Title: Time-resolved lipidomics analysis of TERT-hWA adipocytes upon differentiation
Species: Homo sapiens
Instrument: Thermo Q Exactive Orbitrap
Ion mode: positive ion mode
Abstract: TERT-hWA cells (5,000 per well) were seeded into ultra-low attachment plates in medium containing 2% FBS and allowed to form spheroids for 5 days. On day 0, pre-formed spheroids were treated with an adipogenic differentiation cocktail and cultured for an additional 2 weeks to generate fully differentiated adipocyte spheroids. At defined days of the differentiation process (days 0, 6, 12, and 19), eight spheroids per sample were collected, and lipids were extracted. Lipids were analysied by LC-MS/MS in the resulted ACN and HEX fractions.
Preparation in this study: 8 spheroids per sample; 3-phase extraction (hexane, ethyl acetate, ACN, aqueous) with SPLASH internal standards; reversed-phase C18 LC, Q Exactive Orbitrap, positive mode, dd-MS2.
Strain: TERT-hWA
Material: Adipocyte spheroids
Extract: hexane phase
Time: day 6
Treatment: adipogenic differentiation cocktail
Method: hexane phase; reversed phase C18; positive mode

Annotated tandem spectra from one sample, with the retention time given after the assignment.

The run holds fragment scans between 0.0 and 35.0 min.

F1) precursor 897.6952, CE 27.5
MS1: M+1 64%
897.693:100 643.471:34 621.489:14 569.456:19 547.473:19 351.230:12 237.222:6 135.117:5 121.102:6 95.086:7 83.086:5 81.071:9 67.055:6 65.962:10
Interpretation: C57H94NaO6+; most likely C57H94O6 as [M+Na]+. No structure assigned. (p = 0.92). Observed at 1062 s.
Peak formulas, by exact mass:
67.055 C5H7+
81.071 C6H9+
83.086 C6H11+
95.086 C7H11+
121.102 C9H13+
135.117 C10H15+
237.222 C16H29O+
351.230 C22H32NaO2+
547.473 C35H63O4+
569.456 C35H62NaO4+
643.471 C41H64NaO4+
897.693 precursor

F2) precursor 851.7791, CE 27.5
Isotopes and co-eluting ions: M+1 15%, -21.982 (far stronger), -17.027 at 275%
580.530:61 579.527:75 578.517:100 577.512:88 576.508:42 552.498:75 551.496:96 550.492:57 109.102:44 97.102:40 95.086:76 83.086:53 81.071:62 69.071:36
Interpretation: Composition C52H103N2O6+; not identified further. This ion alone may not settle the call. (p = 0.94). Observed at 1239 s.
Peak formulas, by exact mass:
69.071 C5H9+
81.071 C6H9+
83.086 C6H11+
95.086 C7H11+
97.102 C7H13+
109.102 C8H13+
578.517 C36H68NO4+
580.530 C36H70NO4+

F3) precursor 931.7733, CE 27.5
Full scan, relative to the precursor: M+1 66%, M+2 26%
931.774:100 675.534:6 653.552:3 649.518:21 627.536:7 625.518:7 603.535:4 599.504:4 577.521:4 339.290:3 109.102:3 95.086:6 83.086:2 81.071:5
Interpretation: C59H104NaO6+; most likely C59H104O6 as [M+Na]+. No structure assigned. (p = 0.94). Observed at 1262 s.
Peak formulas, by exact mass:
81.071 C6H9+
83.086 C6H11+
95.086 C7H11+
109.102 C8H13+
339.290 C21H39O3+
577.521 C37H69O4+
625.518 C39H70NaO4+
649.518 C41H70NaO4+
653.552 C43H73O4+
675.534 C43H72NaO4+
931.774 precursor

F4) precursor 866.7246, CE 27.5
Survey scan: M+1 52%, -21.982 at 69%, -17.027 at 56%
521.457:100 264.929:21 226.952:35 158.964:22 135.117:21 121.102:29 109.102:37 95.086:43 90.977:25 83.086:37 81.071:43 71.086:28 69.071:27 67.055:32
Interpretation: C55H96NO6+; most likely C55H92O6 as [M+NH4]+. No structure assigned. (p = 0.97). Observed at 1079 s.
Peak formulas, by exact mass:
67.055 C5H7+
69.071 C5H9+
71.086 C5H11+
81.071 C6H9+
83.086 C6H11+
95.086 C7H11+
109.102 C8H13+
121.102 C9H13+
135.117 C10H15+
521.457 C33H61O4+

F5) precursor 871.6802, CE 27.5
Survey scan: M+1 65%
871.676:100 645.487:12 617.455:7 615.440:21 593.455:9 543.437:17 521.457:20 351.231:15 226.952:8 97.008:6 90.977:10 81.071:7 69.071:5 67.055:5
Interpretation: C55H92NaO6+; most likely C55H92O6 as [M+Na]+. No structure assigned. (p = 0.93). Observed at 1077 s.
Peak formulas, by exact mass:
67.055 C5H7+
69.071 C5H9+
81.071 C6H9+
351.231 C22H32NaO2+
593.455 C37H62NaO4+
615.440 C39H60NaO4+
617.455 C39H62NaO4+
645.487 C41H66NaO4+
871.676 precursor

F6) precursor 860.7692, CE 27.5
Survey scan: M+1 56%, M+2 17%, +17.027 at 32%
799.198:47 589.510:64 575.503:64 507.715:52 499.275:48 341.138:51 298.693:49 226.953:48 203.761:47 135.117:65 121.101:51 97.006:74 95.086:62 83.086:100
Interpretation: The ion is best explained as C54H102NO6+. Observed at 1160 s.
Peak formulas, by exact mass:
83.086 C6H11+
95.086 C7H11+
121.101 C9H13+
135.117 C10H15+
589.510 C37H67NO4+•

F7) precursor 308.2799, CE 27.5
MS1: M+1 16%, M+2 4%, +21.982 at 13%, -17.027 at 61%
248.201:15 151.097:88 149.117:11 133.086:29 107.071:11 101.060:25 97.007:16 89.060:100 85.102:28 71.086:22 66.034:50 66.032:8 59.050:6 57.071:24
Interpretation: Composition C16H38NO4+; not identified further. Class: Organooxygen compounds. (p = 0.97). Observed at 1440 s.
Peak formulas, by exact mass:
57.071 C4H9+
59.050 C3H7O+
71.086 C5H11+
85.102 C6H13+
101.060 C5H9O2+
107.071 C4H11O3+
149.117 C7H17O3+
151.097 C6H15O4+
